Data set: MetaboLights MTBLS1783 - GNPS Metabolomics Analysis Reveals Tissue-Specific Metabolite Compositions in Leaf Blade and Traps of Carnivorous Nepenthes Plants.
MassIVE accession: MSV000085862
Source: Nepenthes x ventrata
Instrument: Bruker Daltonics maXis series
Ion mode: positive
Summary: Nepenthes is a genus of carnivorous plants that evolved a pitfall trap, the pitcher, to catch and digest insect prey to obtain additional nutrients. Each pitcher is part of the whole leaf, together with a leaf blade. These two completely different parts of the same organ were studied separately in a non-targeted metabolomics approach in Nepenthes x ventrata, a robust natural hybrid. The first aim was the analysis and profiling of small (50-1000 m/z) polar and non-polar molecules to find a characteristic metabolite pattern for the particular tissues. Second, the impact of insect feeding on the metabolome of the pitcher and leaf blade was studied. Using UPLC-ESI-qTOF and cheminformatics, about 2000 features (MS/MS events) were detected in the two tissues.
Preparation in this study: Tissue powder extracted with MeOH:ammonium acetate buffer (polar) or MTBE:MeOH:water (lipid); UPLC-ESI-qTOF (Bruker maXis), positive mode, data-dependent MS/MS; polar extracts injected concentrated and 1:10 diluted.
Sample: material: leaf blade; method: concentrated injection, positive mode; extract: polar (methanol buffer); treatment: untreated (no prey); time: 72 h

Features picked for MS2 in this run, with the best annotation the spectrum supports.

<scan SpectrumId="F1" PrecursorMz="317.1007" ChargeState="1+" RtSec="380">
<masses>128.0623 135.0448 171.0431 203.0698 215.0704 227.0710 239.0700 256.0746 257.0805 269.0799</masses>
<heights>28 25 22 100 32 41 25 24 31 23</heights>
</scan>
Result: The ion is C17H17O6+. Confidence 0.98.
Fragment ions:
  269.0799 C16H13O4+
  257.0805 C15H13O4+
  239.0700 C15H11O3+
  215.0704 C13H11O3+
  203.0698 C12H11O3+
  171.0431 C11H7O2+
  128.0623 C10H8+•

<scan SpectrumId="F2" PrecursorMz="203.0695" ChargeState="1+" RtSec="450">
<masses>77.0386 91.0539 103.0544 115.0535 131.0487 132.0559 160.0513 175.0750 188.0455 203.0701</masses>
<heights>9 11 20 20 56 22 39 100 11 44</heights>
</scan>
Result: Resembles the [M+H-H2O]+ spectrum of 3,4-Dimethoxycinnamic acid (COc1ccc(C=CC(=O)O)cc1OC, m/z 191.0703); the precursor differs by +C. That gives C12H11O3+. The link is tentative.
Fragment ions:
  203.0701 C12H11O3+ precursor
  188.0455 C11H8O3+•
  175.0750 C11H11O2+
  160.0513 C10H8O2+•
  132.0559 C9H8O+•
  131.0487 C9H7O+
  115.0535 C9H7+
  103.0544 C8H7+
  91.0539 C7H7+

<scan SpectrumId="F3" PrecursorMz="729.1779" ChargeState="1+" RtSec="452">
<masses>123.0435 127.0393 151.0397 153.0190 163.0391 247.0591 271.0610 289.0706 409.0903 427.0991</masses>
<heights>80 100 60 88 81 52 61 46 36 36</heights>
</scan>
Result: Likely formula C38H32O15 ([M+H]+, ion C38H33O15+). Class: Flavonoids. Confidence 0.95.
Fragment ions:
  427.0991 C22H19O9+
  409.0903 C22H17O8+
  289.0706 C15H13O6+
  247.0591 C13H11O5+
  163.0391 C9H7O3+
  127.0393 C6H7O3+
  123.0435 C7H7O2+

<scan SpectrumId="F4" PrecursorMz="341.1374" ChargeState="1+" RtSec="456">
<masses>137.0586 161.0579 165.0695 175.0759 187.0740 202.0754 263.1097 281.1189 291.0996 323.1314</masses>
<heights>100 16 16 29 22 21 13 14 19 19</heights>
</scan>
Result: The ion is C20H21O5+. Confidence 1.00.
Fragment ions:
  291.0996 C19H15O3+
  187.0740 C12H11O2+
  165.0695 C13H9+
  137.0586 C8H9O2+

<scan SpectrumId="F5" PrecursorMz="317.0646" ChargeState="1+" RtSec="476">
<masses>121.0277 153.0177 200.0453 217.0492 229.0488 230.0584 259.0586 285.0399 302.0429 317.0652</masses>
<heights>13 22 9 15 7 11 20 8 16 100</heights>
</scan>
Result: The ion is C16H13O7+. Confidence 1.00.
Fragment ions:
  317.0652 C16H13O7+ precursor
  285.0399 C15H9O6+
  259.0586 C14H11O5+
  229.0488 C13H9O4+
  217.0492 C12H9O4+
  200.0453 C12H8O3+•
  153.0177 C7H5O4+
  121.0277 C7H5O2+

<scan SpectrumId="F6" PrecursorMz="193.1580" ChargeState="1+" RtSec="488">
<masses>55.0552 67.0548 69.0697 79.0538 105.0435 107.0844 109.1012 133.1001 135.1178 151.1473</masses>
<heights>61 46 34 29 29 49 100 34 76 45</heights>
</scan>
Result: The ion is C13H21O+. Confidence 1.00.
Chance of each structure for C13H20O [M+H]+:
  beta-ionone, CC(=O)C=CC1=C(C)CCCC1(C)C: 0.24
  pseudoionone, CC(=O)C=CC=C(C)CCC=C(C)C: 0.22
  5,8-Megastigmadien-4-one, CC=CCC1=C(C)C(=O)CCC1(C)C: 0.09
  something else: 0.45
Fragment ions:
  151.1473 C11H19+
  133.1001 C10H13+
  109.1012 C8H13+
  107.0844 C8H11+
  79.0538 C6H7+
  69.0697 C5H9+
  67.0548 C5H7+

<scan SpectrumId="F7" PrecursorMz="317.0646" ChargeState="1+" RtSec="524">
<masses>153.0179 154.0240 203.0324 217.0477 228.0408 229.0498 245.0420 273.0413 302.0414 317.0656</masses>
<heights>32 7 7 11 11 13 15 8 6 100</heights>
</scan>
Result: The ion is C16H13O7+. Confidence 1.00.
Fragment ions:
  317.0656 C16H13O7+ precursor
  302.0414 C15H10O7+•
  229.0498 C13H9O4+
  228.0408 C13H8O4+•
  217.0477 C12H9O4+
  203.0324 C11H7O4+
  153.0179 C7H5O4+

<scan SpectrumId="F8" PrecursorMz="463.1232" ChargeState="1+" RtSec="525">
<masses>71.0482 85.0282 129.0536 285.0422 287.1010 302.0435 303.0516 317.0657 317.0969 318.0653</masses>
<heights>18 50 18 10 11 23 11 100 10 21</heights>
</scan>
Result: The ion is C22H23O11+. Confidence 1.00.
Fragment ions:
  317.0657 C16H13O7+
  129.0536 C6H9O3+
  85.0282 C4H5O2+
  71.0482 C4H7O+

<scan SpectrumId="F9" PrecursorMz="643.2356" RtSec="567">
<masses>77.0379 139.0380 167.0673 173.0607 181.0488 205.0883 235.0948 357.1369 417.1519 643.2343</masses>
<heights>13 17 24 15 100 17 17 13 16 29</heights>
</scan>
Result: No annotation.

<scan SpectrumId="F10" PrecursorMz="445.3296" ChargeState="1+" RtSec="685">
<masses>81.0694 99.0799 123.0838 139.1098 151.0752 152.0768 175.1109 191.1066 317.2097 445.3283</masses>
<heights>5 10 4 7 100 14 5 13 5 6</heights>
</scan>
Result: The ion is C28H45O4+. Class: Prenol lipids. Confidence 0.95.
Fragment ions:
  445.3283 C28H45O4+ precursor
  317.2097 C20H29O3+
  191.1066 C12H15O2+
  175.1109 C12H15O+
  151.0752 C9H11O2+
  99.0799 C6H11O+
  81.0694 C6H9+

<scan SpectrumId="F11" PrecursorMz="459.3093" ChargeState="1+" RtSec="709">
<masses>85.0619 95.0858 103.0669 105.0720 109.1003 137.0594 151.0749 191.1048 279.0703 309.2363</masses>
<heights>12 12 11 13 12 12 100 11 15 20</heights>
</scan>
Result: The ion is C28H43O5+. Confidence 0.93.
Fragment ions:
  151.0749 C9H11O2+
  137.0594 C8H9O2+
  109.1003 C8H13+
  95.0858 C7H11+

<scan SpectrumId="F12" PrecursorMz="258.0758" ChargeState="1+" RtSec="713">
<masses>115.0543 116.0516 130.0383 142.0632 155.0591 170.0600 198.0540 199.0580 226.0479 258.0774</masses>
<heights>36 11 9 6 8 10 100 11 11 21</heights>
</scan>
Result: Likely formula C14H11NO4 ([M+H]+, ion C14H12NO4+). Confidence 0.95.
Fragment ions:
  258.0774 C14H12NO4+ precursor
  226.0479 C13H8NO3+
  198.0540 C12H8NO2+
  170.0600 C11H8NO+
  115.0543 C9H7+

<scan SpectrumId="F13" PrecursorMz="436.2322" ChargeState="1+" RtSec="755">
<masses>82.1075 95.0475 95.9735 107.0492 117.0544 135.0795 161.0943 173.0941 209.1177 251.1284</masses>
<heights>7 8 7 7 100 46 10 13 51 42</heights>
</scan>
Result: Likely formula C23H30O7 ([M+NH4]+, ion C23H34NO7+). Class: Benzene and substituted derivatives. Confidence 0.95.
Chance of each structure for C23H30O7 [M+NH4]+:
  CC(=O)OCC(O)COc1ccc(C(C)(C)c2ccc(OCC(O)CO)cc2)cc1 (in silico): 0.20
  CC(=O)OC(CO)COc1ccc(C(C)(C)c2ccc(OCC(O)CO)cc2)cc1 (in silico): 0.04
  something else: 0.76
Fragment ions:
  251.1284 C14H19O4+
  209.1177 C12H17O3+
  135.0795 C9H11O+
  117.0544 C5H9O3+
  107.0492 C7H7O+

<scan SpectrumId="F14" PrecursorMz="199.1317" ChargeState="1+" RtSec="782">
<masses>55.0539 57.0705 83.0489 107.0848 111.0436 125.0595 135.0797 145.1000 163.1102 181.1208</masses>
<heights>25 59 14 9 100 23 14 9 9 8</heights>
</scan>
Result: The ion is C11H19O3+. Confidence 1.00.
Fragment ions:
  181.1208 C11H17O2+
  145.1000 C11H13+
  135.0797 C9H11O+
  125.0595 C7H9O2+
  111.0436 C6H7O2+
  107.0848 C8H11+
  83.0489 C5H7O+
  57.0705 C4H9+
  55.0539 C4H7+

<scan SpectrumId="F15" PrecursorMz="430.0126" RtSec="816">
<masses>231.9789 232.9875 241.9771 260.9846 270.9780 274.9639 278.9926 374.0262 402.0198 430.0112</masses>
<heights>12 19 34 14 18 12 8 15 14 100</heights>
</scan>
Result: Unknown.

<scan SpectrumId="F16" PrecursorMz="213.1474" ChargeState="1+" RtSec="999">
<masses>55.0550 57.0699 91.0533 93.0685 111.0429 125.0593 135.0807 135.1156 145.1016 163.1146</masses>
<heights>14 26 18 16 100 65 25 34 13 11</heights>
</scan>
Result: Likely formula C12H20O3 ([M+H]+, ion C12H21O3+). Confidence 0.91.
Fragment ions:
  145.1016 C11H13+
  135.1156 C10H15+
  135.0807 C9H11O+
  125.0593 C7H9O2+
  111.0429 C6H7O2+
  91.0533 C7H7+
  57.0699 C4H9+
  55.0550 C4H7+

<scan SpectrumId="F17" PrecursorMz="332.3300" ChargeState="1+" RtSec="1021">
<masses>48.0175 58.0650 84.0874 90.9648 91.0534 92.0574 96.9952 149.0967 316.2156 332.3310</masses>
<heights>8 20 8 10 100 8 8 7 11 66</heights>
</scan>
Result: The ion is C23H42N+. Class: Benzene and substituted derivatives. Confidence 0.96.
Fragment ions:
  332.3310 C23H42N+ precursor
  91.0534 C7H7+
  58.0650 C3H8N+

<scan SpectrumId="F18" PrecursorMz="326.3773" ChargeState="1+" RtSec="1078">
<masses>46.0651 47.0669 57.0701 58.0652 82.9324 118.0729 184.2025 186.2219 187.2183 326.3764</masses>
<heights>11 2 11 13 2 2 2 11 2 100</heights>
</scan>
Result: The ion is C22H48N+. Class: Organonitrogen compounds. Confidence 0.99.
Fragment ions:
  326.3764 C22H48N+ precursor
  186.2219 C12H28N+
  58.0652 C3H8N+
  57.0701 C4H9+
  46.0651 C2H8N+

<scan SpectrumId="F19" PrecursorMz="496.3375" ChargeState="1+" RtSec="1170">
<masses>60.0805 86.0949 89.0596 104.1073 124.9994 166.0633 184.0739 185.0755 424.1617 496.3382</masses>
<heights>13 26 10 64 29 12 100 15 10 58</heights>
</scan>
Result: Level 3: LPC 16:0 | C24H50NO7P | [M+H]+.
Fragment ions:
  496.3382 C24H51NO7P+ precursor
  124.9994 C2H6O4P+
  104.1073 C5H14NO+
  60.0805 C3H10N+

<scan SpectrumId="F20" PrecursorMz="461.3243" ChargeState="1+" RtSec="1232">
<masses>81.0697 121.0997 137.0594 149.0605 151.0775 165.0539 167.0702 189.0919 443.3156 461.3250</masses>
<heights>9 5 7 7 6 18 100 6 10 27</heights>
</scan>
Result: The ion is C28H45O5+. Confidence 0.97.
Fragment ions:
  461.3250 C28H45O5+ precursor
  443.3156 C28H43O4+
  167.0702 C9H11O3+
  165.0539 C9H9O3+
  137.0594 C8H9O2+
  81.0697 C6H9+

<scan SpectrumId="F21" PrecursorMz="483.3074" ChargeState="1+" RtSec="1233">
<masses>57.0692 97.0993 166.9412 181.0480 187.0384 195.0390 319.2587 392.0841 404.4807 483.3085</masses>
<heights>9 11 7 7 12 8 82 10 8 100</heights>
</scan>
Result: The ion is C28H44NaO5+. This ion alone may not settle the call. Confidence 0.93.
Fragment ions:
  483.3085 C28H44NaO5+ precursor
  319.2587 C19H36NaO2+
  187.0384 C11H7O3+
  181.0480 C9H9O4+
  57.0692 C4H9+

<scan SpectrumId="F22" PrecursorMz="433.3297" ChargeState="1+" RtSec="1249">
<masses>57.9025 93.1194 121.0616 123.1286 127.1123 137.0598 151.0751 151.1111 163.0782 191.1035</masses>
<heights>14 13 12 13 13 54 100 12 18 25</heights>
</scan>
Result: The ion is C27H45O4+. Confidence 0.99.
Chance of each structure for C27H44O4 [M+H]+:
  Cc1cc(O)cc2c1OC(C)(CCCC(C)CCCC(C)CCCC(C)C(=O)O)CC2: 0.29
  something else: 0.71
Fragment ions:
  151.1111 C10H15O+
  151.0751 C9H11O2+
  137.0598 C8H9O2+

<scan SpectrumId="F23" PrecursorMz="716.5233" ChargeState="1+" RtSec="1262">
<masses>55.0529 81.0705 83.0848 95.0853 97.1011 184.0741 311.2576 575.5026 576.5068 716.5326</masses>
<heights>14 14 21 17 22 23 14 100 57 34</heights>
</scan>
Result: The ion is C39H75NO8P+. Class: Glycerophospholipids. Confidence 0.96.
Fragment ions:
  576.5068 C33H71NO4P+
  575.5026 C37H67O4+
  311.2576 C19H35O3+
  184.0741 C12H10NO+
  97.1011 C7H13+
  95.0853 C7H11+
  83.0848 C6H11+
  81.0705 C6H9+

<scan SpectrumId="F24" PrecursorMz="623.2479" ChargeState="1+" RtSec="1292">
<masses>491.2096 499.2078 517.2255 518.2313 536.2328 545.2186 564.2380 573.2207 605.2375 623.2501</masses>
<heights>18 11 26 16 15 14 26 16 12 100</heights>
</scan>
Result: The ion is C35H35N4O7+. Class: Tetrapyrroles and derivatives. Confidence 0.91.
Chance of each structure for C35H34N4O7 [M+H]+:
  CCC1=C(C)c2cc3nc(cc4[nH]c(c5c6[nH]c(cc1n2)c(C)c6C(=O)OC5=O)C(CCC(=O)OC)C4C)C(C)=C3C=CC(=O)O: 0.13
  something else: 0.87
Fragment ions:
  623.2501 C35H35N4O7+ precursor
  605.2375 C35H33N4O6+
  545.2186 C33H29N4O4+
  518.2313 C34H32NO4+
  517.2255 C34H31NO4+•
  499.2078 C31H31O6+
  491.2096 C32H29NO4+•

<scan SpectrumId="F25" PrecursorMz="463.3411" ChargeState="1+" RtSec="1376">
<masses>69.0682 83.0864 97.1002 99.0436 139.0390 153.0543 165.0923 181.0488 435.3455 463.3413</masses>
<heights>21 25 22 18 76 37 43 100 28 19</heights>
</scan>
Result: The ion is C28H47O5+. Confidence 0.96.
Fragment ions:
  463.3413 C28H47O5+ precursor
  435.3455 C27H47O4+
  181.0488 C9H9O4+
  153.0543 C8H9O3+
  139.0390 C7H7O3+
  99.0436 C5H7O2+
  97.1002 C7H13+

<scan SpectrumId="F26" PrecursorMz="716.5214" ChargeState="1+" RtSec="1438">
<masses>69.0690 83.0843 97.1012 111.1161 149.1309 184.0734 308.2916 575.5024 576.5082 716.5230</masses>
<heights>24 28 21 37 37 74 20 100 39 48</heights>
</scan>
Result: The ion is C39H75NO8P+. Class: Glycerophospholipids. Confidence 1.00.
Fragment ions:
  716.5230 C39H75NO8P+ precursor
  575.5024 C37H67O4+
  184.0734 C5H15NO4P+
  111.1161 C8H15+
  97.1012 C7H13+
  83.0843 C6H11+
  69.0690 C5H9+

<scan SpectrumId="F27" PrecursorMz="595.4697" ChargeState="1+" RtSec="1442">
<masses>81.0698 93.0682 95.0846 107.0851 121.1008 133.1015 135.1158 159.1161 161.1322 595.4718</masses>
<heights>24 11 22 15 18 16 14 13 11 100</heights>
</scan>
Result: The ion is C39H63O4+. Class: Glycerolipids. Confidence 0.99.
Fragment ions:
  595.4718 C39H63O4+ precursor
  161.1322 C12H17+
  159.1161 C12H15+
  135.1158 C10H15+
  133.1015 C10H13+
  121.1008 C9H13+
  107.0851 C8H11+
  95.0846 C7H11+
  81.0698 C6H9+

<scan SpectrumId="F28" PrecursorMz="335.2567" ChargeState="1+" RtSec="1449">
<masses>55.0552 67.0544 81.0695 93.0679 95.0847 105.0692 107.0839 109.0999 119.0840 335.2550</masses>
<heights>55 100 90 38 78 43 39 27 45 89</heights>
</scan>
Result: The ion is C21H35O3+. Confidence 1.00.
Chance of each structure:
  CCCCCC(O)C#CC=CCCC1CC1CCCCC(=O)OC as [M+H]+: 0.06
  CCCCCC(C)(O)C=CC1CCC(=O)C1CCCCCCC(=O)O as [M+H-H2O]+: 0.04
  something else: 0.90
Fragment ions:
  335.2550 C21H35O3+ precursor
  109.0999 C8H13+
  105.0692 C8H9+
  95.0847 C7H11+
  81.0695 C6H9+
  67.0544 C5H7+

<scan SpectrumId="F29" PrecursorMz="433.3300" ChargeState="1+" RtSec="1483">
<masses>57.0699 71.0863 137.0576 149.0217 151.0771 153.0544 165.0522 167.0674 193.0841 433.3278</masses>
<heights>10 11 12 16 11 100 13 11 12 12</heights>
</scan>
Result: The ion is C27H45O4+. Confidence 0.94.
Fragment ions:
  433.3278 C27H45O4+ precursor
  153.0544 C8H9O3+
  57.0699 C4H9+

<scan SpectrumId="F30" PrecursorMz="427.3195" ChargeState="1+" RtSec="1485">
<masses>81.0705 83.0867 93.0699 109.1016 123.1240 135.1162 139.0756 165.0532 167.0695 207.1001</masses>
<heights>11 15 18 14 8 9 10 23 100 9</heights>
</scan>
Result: The ion is C28H43O3+. Class: Prenol lipids. Confidence 0.97.
Chance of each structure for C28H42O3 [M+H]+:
  CC(C)=CCCC(C)=CCCC(C)=CCCC1(C)CCc2c(C)c(C)c(O)c(O)c2O1: 0.14
  CC(C)=CCCC(C)=CCCC(C)=CCCC1(C)CCc2c(C)c(OO)cc(C)c2O1: 0.07
  CC(C)=CCCC(C)=CCCC(C)=CCCC1(C)CCc2cc(OO)c(C)c(C)c2O1: 0.05
  something else: 0.74
Fragment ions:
  207.1001 C12H15O3+
  167.0695 C9H11O3+
  165.0532 C9H9O3+
  139.0756 C8H11O2+
  135.1162 C10H15+
  109.1016 C8H13+
  93.0699 C7H9+
  81.0705 C6H9+

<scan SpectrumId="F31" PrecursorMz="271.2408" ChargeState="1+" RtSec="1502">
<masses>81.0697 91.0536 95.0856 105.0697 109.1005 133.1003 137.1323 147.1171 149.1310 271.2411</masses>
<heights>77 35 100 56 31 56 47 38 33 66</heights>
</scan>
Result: The ion is C20H31+. Confidence 1.00.
Fragment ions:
  271.2411 C20H31+ precursor
  149.1310 C11H17+
  147.1171 C11H15+
  137.1323 C10H17+
  133.1003 C10H13+
  109.1005 C8H13+
  105.0697 C8H9+
  95.0856 C7H11+
  91.0536 C7H7+
  81.0697 C6H9+

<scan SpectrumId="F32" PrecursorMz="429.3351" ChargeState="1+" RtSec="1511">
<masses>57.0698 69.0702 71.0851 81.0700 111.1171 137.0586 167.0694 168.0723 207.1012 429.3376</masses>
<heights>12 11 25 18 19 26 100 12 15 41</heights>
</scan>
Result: The ion is C28H45O3+. Confidence 0.96.
Fragment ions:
  429.3376 C28H45O3+ precursor
  207.1012 C12H15O3+
  167.0694 C9H11O3+
  137.0586 C8H9O2+
  111.1171 C8H15+
  81.0700 C6H9+
  71.0851 C5H11+
  69.0702 C5H9+
  57.0698 C4H9+

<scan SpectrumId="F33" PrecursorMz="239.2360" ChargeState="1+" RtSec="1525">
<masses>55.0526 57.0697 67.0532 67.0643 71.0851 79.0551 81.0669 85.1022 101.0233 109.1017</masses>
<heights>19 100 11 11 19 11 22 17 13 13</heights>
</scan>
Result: The ion is C16H31O+. Confidence 1.00.
Fragment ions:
  109.1017 C8H13+
  71.0851 C5H11+
  67.0532 C5H7+
  57.0697 C4H9+

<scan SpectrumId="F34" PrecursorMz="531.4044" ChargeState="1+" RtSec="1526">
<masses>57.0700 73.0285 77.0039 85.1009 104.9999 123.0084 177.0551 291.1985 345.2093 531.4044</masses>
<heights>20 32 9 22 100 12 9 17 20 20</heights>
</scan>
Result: Likely formula C30H58O5S ([M+H]+, ion C30H59O5S+). Class: Carboxylic acids and derivatives. Confidence 0.92.
Chance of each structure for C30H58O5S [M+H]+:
  Didodecyl 3,3'-sulphinylbispropionate, CCCCCCCCCCCCOC(=O)CC[S+]([O-])CCC(=O)OCCCCCCCCCCCC: 0.30
  CCCCCCCCCCCCOC(=O)CCSCCC(=O)OCCCCCCC(O)CCCCC: 0.04
  CCCCCCCCCCCCOC(=O)CCSCC(O)C(=O)OCCCCCCCCCCCC: 0.03
  CCCCCCCCCCCCOC(=O)CCSCCC(=O)OCCCCCCCCCCCCO (in silico): 0.03
  something else: 0.60
Fragment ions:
  531.4044 C30H59O5S+ precursor
  345.2093 C18H33O4S+
  291.1985 C15H31O3S+
  104.9999 C3H5O2S+
  85.1009 C6H13+
  73.0285 C3H5O2+
  57.0700 C4H9+

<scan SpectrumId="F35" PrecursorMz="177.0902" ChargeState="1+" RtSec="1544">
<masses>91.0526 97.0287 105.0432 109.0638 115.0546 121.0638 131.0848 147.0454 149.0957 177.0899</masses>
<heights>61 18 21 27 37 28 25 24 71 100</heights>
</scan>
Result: The ion is C11H13O2+. Confidence 0.99.
Chance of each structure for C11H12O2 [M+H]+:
  6-Methoxy-1-tetralone, COc1ccc2c(c1)CCCC2=O: 0.20
  3-(4-methoxyphenyl)-2-methylprop-2-enal, COc1ccc(C=C(C)C=O)cc1: 0.13
  7-Methoxy-3,4-dihydro-1(2H)-naphthalenone, COc1ccc2c(c1)C(=O)CCC2: 0.07
  something else: 0.60
Fragment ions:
  177.0899 C11H13O2+ precursor
  149.0957 C10H13O+
  131.0848 C10H11+
  121.0638 C8H9O+
  115.0546 C9H7+
  109.0638 C7H9O+
  97.0287 C5H5O2+

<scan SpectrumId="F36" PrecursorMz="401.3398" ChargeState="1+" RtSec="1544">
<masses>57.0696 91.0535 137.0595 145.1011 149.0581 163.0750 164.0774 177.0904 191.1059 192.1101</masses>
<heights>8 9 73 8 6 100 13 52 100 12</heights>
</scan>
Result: The ion is C27H45O2+. Confidence 0.99.
Fragment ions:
  191.1059 C12H15O2+
  177.0904 C11H13O2+
  163.0750 C10H11O2+
  145.1011 C11H13+
  137.0595 C8H9O2+
  91.0535 C7H7+
  57.0696 C4H9+

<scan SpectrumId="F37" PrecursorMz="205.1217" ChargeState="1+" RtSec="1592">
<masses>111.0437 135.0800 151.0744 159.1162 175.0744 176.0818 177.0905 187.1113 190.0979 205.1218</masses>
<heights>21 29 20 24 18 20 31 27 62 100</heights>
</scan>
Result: The ion is C13H17O2+. Confidence 1.00.
Fragment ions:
  205.1218 C13H17O2+ precursor
  190.0979 C12H14O2+•
  187.1113 C13H15O+
  177.0905 C11H13O2+
  176.0818 C11H12O2+•
  175.0744 C11H11O2+
  159.1162 C12H15+
  151.0744 C9H11O2+
  135.0800 C9H11O+
  111.0437 C6H7O2+

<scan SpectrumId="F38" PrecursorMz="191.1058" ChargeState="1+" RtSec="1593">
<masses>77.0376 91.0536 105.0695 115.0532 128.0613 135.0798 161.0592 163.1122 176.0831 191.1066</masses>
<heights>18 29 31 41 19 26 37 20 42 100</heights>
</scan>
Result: The ion is C12H15O2+. Confidence 0.99.
Fragment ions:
  191.1066 C12H15O2+ precursor
  176.0831 C11H12O2+•
  163.1122 C11H15O+
  161.0592 C10H9O2+
  135.0798 C9H11O+
  128.0613 C10H8+•
  115.0532 C9H7+
  105.0695 C8H9+
  91.0536 C7H7+
  77.0376 C6H5+

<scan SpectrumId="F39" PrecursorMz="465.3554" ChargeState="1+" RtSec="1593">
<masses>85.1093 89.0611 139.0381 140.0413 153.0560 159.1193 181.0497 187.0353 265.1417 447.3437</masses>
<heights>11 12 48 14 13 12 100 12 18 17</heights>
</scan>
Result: The ion is C28H49O5+. Confidence 0.99.
Fragment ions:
  447.3437 C28H47O4+
  265.1417 C15H21O4+
  181.0497 C9H9O4+
  139.0381 C7H7O3+

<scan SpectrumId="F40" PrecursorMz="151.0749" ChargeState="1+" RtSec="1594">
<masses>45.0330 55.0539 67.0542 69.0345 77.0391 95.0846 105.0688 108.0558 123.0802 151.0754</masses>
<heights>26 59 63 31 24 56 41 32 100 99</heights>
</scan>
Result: The ion is C9H11O2+. Confidence 1.00.
Fragment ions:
  151.0754 C9H11O2+ precursor
  123.0802 C8H11O+
  108.0558 C7H8O+•
  105.0688 C8H9+
  95.0846 C7H11+
  77.0391 C6H5+
  67.0542 C5H7+
  55.0539 C4H7+
  45.0330 C2H5O+
